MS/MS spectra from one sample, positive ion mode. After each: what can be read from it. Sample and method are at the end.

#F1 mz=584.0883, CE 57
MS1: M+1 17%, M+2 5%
# up to 8%
307.033 292.981 274.971 [C5H9O9P2+] 113.035 98.984 69.034 [C4H5O+]
# 8 to 33%
405.009 [C9H15N2O12P2+ loss of C6H13NO5]
# over 33%
97.028 [C5H5O2+]
-> The ion is C15H28N3O17P2+. Class: Pyrimidine nucleotides. tR 10.0 min.

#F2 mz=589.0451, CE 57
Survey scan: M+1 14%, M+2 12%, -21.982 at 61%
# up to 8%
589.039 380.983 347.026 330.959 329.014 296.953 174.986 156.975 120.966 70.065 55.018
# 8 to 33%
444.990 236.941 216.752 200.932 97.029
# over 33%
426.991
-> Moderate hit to Uridine diphosphate glucose, O=c1ccn(C2OC(COP(=O)(O)OP(=O)(O)OC3OC(CO)C(O)C(O)C3O)C(O)C2O)c(=O)[nH]1; C15H24N2O17P2 as [M+Na]+. The formula is firmer than the structure. tR 10.0 min.

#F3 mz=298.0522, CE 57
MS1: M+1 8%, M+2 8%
# 8 to 33%
235.020 [C7H11N2O3S2+ loss of CH5NO2] 195.026 [C5H11N2O2S2+ loss of C3H5NO3] 151.983 [C3H6NO2S2+ loss of C5H10N2O3] 145.061 [C5H9N2O3+ loss of C3H7NO2S2] 131.045 [C4H7N2O3+ loss of C4H9NO2S2] 122.027 [C3H8NO2S+ loss of C5H8N2O3S] 121.076 [C7H9N2+ loss of CH7NO5S2] 113.034 [C4H5N2O2+ loss of C4H11NO3S2] 112.039 [C5H6NO2+ loss of C3H10N2O3S2] 94.053 [C5H6N2+•] 92.016 [C2H6NOS+] 81.045 [C4H5N2+] 76.021 [C2H6NS+] 74.006 [C2H4NS+] 58.995 [C2H3S+] 55.018 [C3H3O+]
# over 33%
298.052 [precursor] 239.114 193.108 177.032 [C5H9N2O3S+ loss of C3H7NO2S] 130.050 [C5H8NO3+ loss of C3H8N2O2S2] 85.040 [C3H5N2O+]
-> [M+H]+ of C8H15N3O5S2: Cystinylglycine, NC(CSSCC(N)C(=O)NCC(=O)O)C(=O)O, or an isomer much like it. Class: Carboxylic acids and derivatives. tR 10.0 min.
Structure candidates for C8H15N3O5S2 [M+H]+, most likely first: Cystinylglycine, NC(CSSCC(N)C(=O)NCC(=O)O)C(=O)O: 0.90; not listed: 0.10

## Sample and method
Organism: Homo sapiens; Rickettsia parkeri
Acquired on: Thermo Q Exactive HF hybrid Orbitrap
Run details: strain: A549; treatment: Rickettsia parkeri infection; time: 4 days; material: A549 cells; genotype: Rickettsia parkeri & human
Study: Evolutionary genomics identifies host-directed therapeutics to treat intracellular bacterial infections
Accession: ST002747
